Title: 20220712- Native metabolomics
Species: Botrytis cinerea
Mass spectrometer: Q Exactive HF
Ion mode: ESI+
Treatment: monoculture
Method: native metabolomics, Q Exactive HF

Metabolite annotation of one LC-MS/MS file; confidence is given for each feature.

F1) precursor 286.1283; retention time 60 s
top [>70%]: m/z 110.060 [C6H8NO+]
high [30-70%]: m/z 286.129 [precursor]
mid [10-30%]: m/z 97.029 [C5H5O2+]; 254.102 [C12H16NO5+]; 268.117
low [<10%]: m/z 61.029; 69.034 [C4H5O+]; 71.050 [C4H7O+]; 85.065; 99.044; 109.029; 124.040 [C6H6NO2+]; 127.039 [C6H7O3+]; 158.060; 218.860; 224.091; 250.105
ID: C13H20NO6+; most likely C13H19NO6 as [M+H]+. No structure assigned.
Structure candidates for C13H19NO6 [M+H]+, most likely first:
COC1C(CO)OC(Oc2ccc(N)cc2)C(O)C1O (5%)
2-(4-aminophenoxy)-6-(methoxymethyl)oxane-3,4,5-triol, COCC1OC(Oc2ccc(N)cc2)C(O)C(O)C1O (4%)
COC1C(O)C(CO)OC(Oc2ccc(N)cc2)C1O (4%)
something else (87%)

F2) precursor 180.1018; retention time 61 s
top [>70%]: m/z 180.102 [precursor]
high [30-70%]: m/z 162.091 [C10H12NO+]
mid [10-30%]: m/z 137.084 [C8H11NO+•]
low [<10%]: m/z 69.034; 85.029 [C4H5O2+]; 97.029 [C5H5O2+]; 120.081 [C8H10N+]; 122.060 [C7H8NO+]; 123.068; 127.039; 133.052; 134.060 [C8H8NO+]; 134.096 [C9H12N+]; 136.076; 144.081; 147.068 [C9H9NO+•]; 150.091; 152.070 [C8H10NO2+]; 157.018; 160.076; 162.056; 174.984
ID: The ion is C10H14NO2+.

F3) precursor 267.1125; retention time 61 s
top [>70%]: m/z 267.113 [precursor]
high [30-70%]: m/z 223.086 [C14H11N2O+]
mid [10-30%]: m/z 185.071 [C11H9N2O+]; 211.087 [C13H11N2O+]; 249.102 [C16H13N2O+]
low [<10%]: m/z 97.028; 110.060; 123.055 [C6H7N2O+]; 169.077 [C11H9N2+]; 182.085; 193.076 [C13H9N2+]; 195.092; 203.079; 206.085; 207.092 [C14H11N2+]; 208.100 [C14H12N2+•]; 213.066 [C12H9N2O2+]; 219.943; 221.107 [C15H13N2+]; 221.136; 223.111; 249.128
ID: C16H15N2O2+; most likely C16H14N2O2 as [M+H]+. No structure assigned.
Structure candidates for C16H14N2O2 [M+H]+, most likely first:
O=CCCCC(=O)c1nccc2c1[nH]c1ccccc12 (in silico) (11%)
CC(=O)CCC(=O)c1nccc2c1[nH]c1ccccc12 (in silico) (5%)
something else (84%)

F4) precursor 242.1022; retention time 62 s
top [>70%]: m/z 180.102 [C10H14NO2+]
mid [10-30%]: m/z 137.084 [C8H11NO+•]; 152.071 [C8H10NO2+]; 153.079 [C8H11NO2+•]; 242.099
low [<10%]: m/z 60.947; 150.091 [C9H12NO+]; 151.099; 169.146; 178.086 [C10H12NO2+]; 196.096; 224.091 [C11H14NO4+]
ID: C11H16NO5+; most likely C11H15NO5 as [M+H]+. No structure assigned.
Structure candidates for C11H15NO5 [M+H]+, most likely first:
Cc1ncc(COC(=O)C(C)O)c(CO)c1O (10%)
COc1ncc(C(O)C(O)CC(=O)O)cc1C (4%)
Cc1ncc(CC(C)(O)C(=O)O)c(CO)c1O (in silico) (4%)
something else (82%)

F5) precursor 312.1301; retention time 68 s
top [>70%]: m/z 136.062 [C5H6N5+]
mid [10-30%]: m/z 280.104 [C11H14N5O4+]; 312.130 [precursor]
low [<10%]: m/z 74.097; 97.029; 127.039; 294.119
ID: C12H18N5O5+; most likely C12H17N5O5 as [M+H]+. No structure assigned.

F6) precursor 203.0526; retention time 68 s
top [>70%]: m/z 203.053 [precursor]
mid [10-30%]: m/z 185.042 [C6H10NaO5+]
low [<10%]: m/z 111.044 [C6H7O2+]; 123.044; 175.017
ID: The ion is C6H12NaO6+.

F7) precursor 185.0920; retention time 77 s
top [>70%]: m/z 70.066 [C4H8N+]
high [30-70%]: m/z 185.092 [precursor]
mid [10-30%]: m/z 60.045 [C2H6NO+]; 157.097 [C7H13N2O2+]
low [<10%]: m/z 56.965; 69.070; 77.944; 84.960; 97.065; 98.060; 125.061; 125.071 [C6H9N2O+]; 130.982; 137.071; 139.086 [C7H11N2O+]; 167.081 [C8H11N2O2+]
ID: The ion is C8H13N2O3+. Likely class: Carboxylic acids and derivatives.
Structure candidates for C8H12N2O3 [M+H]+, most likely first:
O=C1NC(CO)C(=O)N2CCCC12 (47%)
something else (53%)

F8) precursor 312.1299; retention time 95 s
top [>70%]: m/z 136.062 [C5H6N5+]
mid [10-30%]: m/z 74.097 [C4H12N+]; 312.131 [precursor]
low [<10%]: m/z 73.029; 81.897; 97.104; 101.087; 114.897; 139.057; 191.083; 280.105 [C11H14N5O4+]; 282.830
ID: C12H18N5O5+; most likely C12H17N5O5 as [M+H]+. No structure assigned.

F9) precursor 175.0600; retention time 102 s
top [>70%]: m/z 71.013 [C3H3O2+]; 103.039 [C4H7O3+]
high [30-70%]: m/z 75.045 [C3H7O2+]; 87.045 [C4H7O2+]; 115.039 [C5H7O3+]
mid [10-30%]: m/z 59.050 [C3H7O+]; 61.029 [C2H5O2+]; 131.034 [C5H7O4+]; 175.060 [precursor]
low [<10%]: m/z 55.019 [C3H3O+]; 57.034 [C3H5O+]; 70.066; 75.109; 92.928; 130.854; 151.939
ID: The ion is C7H11O5+.

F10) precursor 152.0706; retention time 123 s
top [>70%]: m/z 152.070 [precursor]
high [30-70%]: m/z 134.060 [C8H8NO+]
low [<10%]: m/z 84.048; 96.081 [C6H10N+]; 107.049 [C7H7O+]; 107.960; 110.060 [C6H8NO+]; 111.146; 124.076 [C7H10NO+]
ID: The ion is C8H10NO2+.
Structure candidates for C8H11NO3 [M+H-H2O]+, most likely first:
pyridoxine, Cc1ncc(CO)c(CO)c1O (30%)
something else (70%)

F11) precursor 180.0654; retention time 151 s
top [>70%]: m/z 108.045 [C6H6NO+]
high [30-70%]: m/z 134.060 [C8H8NO+]; 152.071 [C8H10NO2+]
mid [10-30%]: m/z 106.066 [C7H8N+]; 174.985; 180.065 [precursor]
low [<10%]: m/z 79.055 [C6H7+]; 80.050 [C5H6N+]; 86.986; 114.971; 137.987; 176.106
ID: The ion is C9H10NO3+.
Structure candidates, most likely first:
2-[2-formyl-5-(hydroxymethyl)pyrrol-1-yl]propanoic acid, CC(C(=O)O)n1c(C=O)ccc1CO as [M+H-H2O]+ (in silico) (17%)
CC1C(=O)OCc2ccc(C=O)n21 as [M+H]+ (4%)
something else (79%)

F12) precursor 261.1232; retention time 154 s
top [>70%]: m/z 70.066 [C4H8N+ pyrrolinium (proline/pyrrolidine immonium)]; 136.076 [C8H10NO+ tyrosine immonium]
high [30-70%]: m/z 107.049 [C7H7O+ hydroxybenzyl]; 197.128; 261.123 [precursor]
mid [10-30%]: m/z 98.060 [C5H8NO+]; 155.082 [C7H11N2O2+]; 220.050
low [<10%]: m/z 63.977; 97.089; 113.071 [C5H9N2O+]; 119.050 [C8H7O+]; 147.044 [C9H7O2+]; 154.074; 161.871; 169.134; 177.133; 233.128 [C13H17N2O2+]; 237.905
ID: Putatively cyclo(tyrosyl-prolyl) (C14H16N2O3, [M+H]+): O=C1C(Cc2ccc(O)cc2)N=C(O)C2CCCN12

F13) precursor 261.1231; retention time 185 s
top [>70%]: m/z 70.066 [C4H8N+]; 136.076 [C8H10NO+]; 197.128
high [30-70%]: m/z 107.049 [C7H7O+]; 261.124 [precursor]
mid [10-30%]: m/z 98.060 [C5H8NO+]; 155.081 [C7H11N2O2+]; 169.133
low [<10%]: m/z 56.903; 71.060; 82.946; 120.915; 141.103; 146.809; 147.044 [C9H7O2+]; 154.073; 221.886; 233.128 [C13H17N2O2+]; 243.113
ID: [M+H]+ of C14H16N2O3. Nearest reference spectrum cyclo(tyrosyl-prolyl), O=C1C(Cc2ccc(O)cc2)N=C(O)C2CCCN12; the fit is partial, so an isomer is as likely.

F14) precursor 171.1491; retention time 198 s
top [>70%]: m/z 72.045 [C3H6NO+]; 89.071 [C3H9N2O+]; 171.149 [precursor]
mid [10-30%]: m/z 83.086 [C6H11+]
low [<10%]: m/z 54.973; 55.055 [C4H7+]; 70.942; 88.953; 97.065; 111.044; 147.966; 148.976
ID: C9H19N2O+; most likely C9H18N2O as [M+H]+. No structure assigned.
Structure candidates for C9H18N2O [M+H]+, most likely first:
3-Cyclohexyl-1,1-dimethylurea, CN(C)C(=O)NC1CCCCC1 (28%)
something else (72%)

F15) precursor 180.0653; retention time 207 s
top [>70%]: m/z 108.045 [C6H6NO+]
high [30-70%]: m/z 121.065 [C8H9O+]; 134.060 [C8H8NO+]; 152.070 [C8H10NO2+]
mid [10-30%]: m/z 106.065 [C7H8N+]; 180.065 [precursor]
low [<10%]: m/z 68.050; 79.055 [C6H7+]; 80.050 [C5H6N+]; 81.079; 82.065; 124.039; 124.075; 137.987; 162.055 [C9H8NO2+]; 174.985
ID: The ion is C9H10NO3+.
Structure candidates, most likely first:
2-[2-formyl-5-(hydroxymethyl)pyrrol-1-yl]propanoic acid, CC(C(=O)O)n1c(C=O)ccc1CO as [M+H-H2O]+ (in silico) (17%)
CC1C(=O)OCc2ccc(C=O)n21 as [M+H]+ (4%)
something else (79%)

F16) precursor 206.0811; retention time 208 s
top [>70%]: m/z 206.081 [precursor]
high [30-70%]: m/z 150.091 [C9H12NO+]; 188.070 [C11H10NO2+]
mid [10-30%]: m/z 88.022; 116.053; 122.060 [C7H8NO+]; 149.084 [C9H11NO+•]; 178.086 [C10H12NO2+]
low [<10%]: m/z 76.076; 81.034 [C5H5O+]; 101.966; 104.081; 136.076 [C8H10NO+]; 148.075 [C9H10NO+]; 174.054 [C10H8NO2+]
ID: The ion is C11H12NO3+.
Structure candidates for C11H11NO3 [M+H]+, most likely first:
C#CCCC(=O)Nc1c(O)cccc1O (in silico) (16%)
something else (84%)

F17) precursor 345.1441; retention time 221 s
top [>70%]: m/z 169.076 [C11H9N2+]; 345.144 [precursor]
high [30-70%]: m/z 313.118 [C17H17N2O4+]
low [<10%]: m/z 61.029; 69.034; 71.050; 97.029 [C5H5O2+]; 127.039; 327.133
ID: C18H21N2O5+; most likely C18H20N2O5 as [M+H]+. No structure assigned.

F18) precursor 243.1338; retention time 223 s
top [>70%]: m/z 86.097 [C5H12N+]
high [30-70%]: m/z 84.045 [C4H6NO+]; 197.128 [C10H17N2O2+]
mid [10-30%]: m/z 129.066 [C5H9N2O2+]; 225.123 [C11H17N2O3+]
low [<10%]: m/z 54.074; 69.070; 95.979; 124.917; 128.047; 132.102 [C6H14NO2+]; 141.066 [C6H9N2O2+]
ID: C11H19N2O4+; most likely C11H18N2O4 as [M+H]+. No structure assigned. Likely class: Carboxylic acids and derivatives.
Structure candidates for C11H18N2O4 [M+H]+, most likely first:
3-(5-butan-2-yl-3,6-dioxopiperazin-2-yl)propanoic acid, CCC(C)C1NC(=O)C(CCC(=O)O)NC1=O (7%)
PyroglutamylIsoleucine, CCC(C)C(NC(=O)C1CCC(=O)N1)C(=O)O (6%)
Pyroglutamylleucine, CC(C)CC(NC(=O)C1CCC(=O)N1)C(=O)O (5%)
something else (82%)

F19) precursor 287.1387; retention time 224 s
top [>70%]: m/z 269.128 [C16H17N2O2+]
mid [10-30%]: m/z 208.099 [C14H12N2+•]; 209.107 [C14H13N2+]; 251.118 [C16H15N2O+]; 287.139 [precursor]
low [<10%]: m/z 84.960; 101.881; 159.038; 223.916; 269.082; 269.093
ID: C16H19N2O3+; most likely C16H18N2O3 as [M+H]+. No structure assigned.
Structure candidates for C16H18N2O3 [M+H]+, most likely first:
OCC(O)C(O)CCc1nccc2c1[nH]c1ccccc12 (in silico) (11%)
something else (89%)

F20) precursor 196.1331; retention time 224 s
top [>70%]: m/z 122.060 [C7H8NO+]
high [30-70%]: m/z 178.122 [C11H16NO+]; 196.133 [precursor]
mid [10-30%]: m/z 178.086
low [<10%]: m/z 94.065 [C6H8N+]; 150.055; 150.091 [C9H12NO+]
ID: The ion is C11H18NO2+.

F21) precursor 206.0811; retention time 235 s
top [>70%]: m/z 109.029 [C6H5O2+]; 110.060 [C6H8NO+]; 206.081 [precursor]
high [30-70%]: m/z 69.034 [C4H5O+]; 108.045 [C6H6NO+]; 136.040 [C7H6NO2+]
mid [10-30%]: m/z 65.039 [C5H5+]; 81.034 [C5H5O+]; 88.022; 93.034 [C6H5O+]; 116.053; 135.080 [C9H11O+]; 136.075 [C8H10NO+]; 178.086 [C10H12NO2+]
low [<10%]: m/z 76.063; 82.066 [C5H8N+]; 84.073; 95.049 [C6H7O+]; 113.856; 150.091 [C9H12NO+]; 160.075; 188.071 [C11H10NO2+]
ID: The ion is C11H12NO3+.
Structure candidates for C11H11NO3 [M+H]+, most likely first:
1-(4-hydroxyphenyl)-3-methylpyrrolidine-2,5-dione, CC1CC(=O)N(c2ccc(O)cc2)C1=O (16%)
1-(4-hydroxyphenyl)piperidine-2,6-dione, O=C1CCCC(=O)N1c1ccc(O)cc1 (3%)
something else (81%)

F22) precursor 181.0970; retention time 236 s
top [>70%]: m/z 181.098 [precursor]
high [30-70%]: m/z 135.092 [C8H11N2+]; 163.087 [C9H11N2O+]
mid [10-30%]: m/z 93.070 [C7H9+]; 125.071 [C6H9N2O+]; 135.044 [C8H7O2+]; 135.081; 138.986
low [<10%]: m/z 53.909; 67.046; 68.050 [C4H6N+]; 69.034 [C4H5O+]; 70.066 [C4H8N+]; 107.085 [C8H11+]; 115.970; 153.140
ID: The ion is C9H13N2O2+.

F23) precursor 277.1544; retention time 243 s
top [>70%]: m/z 136.076 [C8H10NO+]
high [30-70%]: m/z 107.049 [C7H7O+]
mid [10-30%]: m/z 86.097 [C5H12N+]; 114.091 [C6H12NO+]; 120.081 [C8H10N+]; 171.112 [C8H15N2O2+]; 204.137; 249.159 [C14H21N2O2+]; 277.154 [precursor]
low [<10%]: m/z 64.998; 72.045; 84.045 [C4H6NO+]; 121.065 [C8H9O+]; 231.112; 232.131; 259.109
ID: The ion is C15H21N2O3+.
Structure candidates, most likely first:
Cyclo(Tyr-Leu), CC(C)CC1NC(=O)C(Cc2ccc(O)cc2)NC1=O as [M+H]+ (11%)
CCC(C)C1NC(=O)C(Cc2ccc(O)cc2)NC1=O as [M+H]+ (11%)
H-Leu-Tyr-OH, CC(C)CC(N)C(=O)NC(Cc1ccc(O)cc1)C(=O)O as [M+H-H2O]+ (3%)
something else (75%)

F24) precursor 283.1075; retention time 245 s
top [>70%]: m/z 283.107 [precursor]
high [30-70%]: m/z 211.087 [C13H11N2O+]
mid [10-30%]: m/z 185.071 [C11H9N2O+]; 239.081 [C14H11N2O2+]; 247.087 [C16H11N2O+]
low [<10%]: m/z 89.060; 167.061 [C11H7N2+]; 169.076 [C11H9N2+]; 193.076; 207.091; 208.100; 213.066 [C12H9N2O2+]; 219.092 [C15H11N2+]; 221.069; 222.079 [C14H10N2O+•]; 223.086 [C14H11N2O+]; 235.086 [C15H11N2O+]; 236.093; 237.103 [C15H13N2O+]; 253.097 [C15H13N2O2+]; 265.096; 268.973
ID: The ion is C16H15N2O3+.

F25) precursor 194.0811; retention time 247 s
top [>70%]: m/z 134.060 [C8H8NO+]
high [30-70%]: m/z 59.050 [C3H7O+]; 87.045 [C4H7O2+]; 106.065 [C7H8N+]; 108.045 [C6H6NO+]; 166.086 [C9H12NO2+]
mid [10-30%]: m/z 79.055 [C6H7+]; 80.050 [C5H6N+]; 135.044 [C8H7O2+]; 136.076 [C8H10NO+]; 148.076 [C9H10NO+]; 176.071 [C10H10NO2+]; 194.081 [precursor]
low [<10%]: m/z 58.066; 69.034; 79.089; 120.081 [C8H10N+]; 127.049; 149.060 [C9H9O2+]; 152.070 [C8H10NO2+]; 161.009; 164.071 [C9H10NO2+]
ID: The ion is C10H12NO3+.
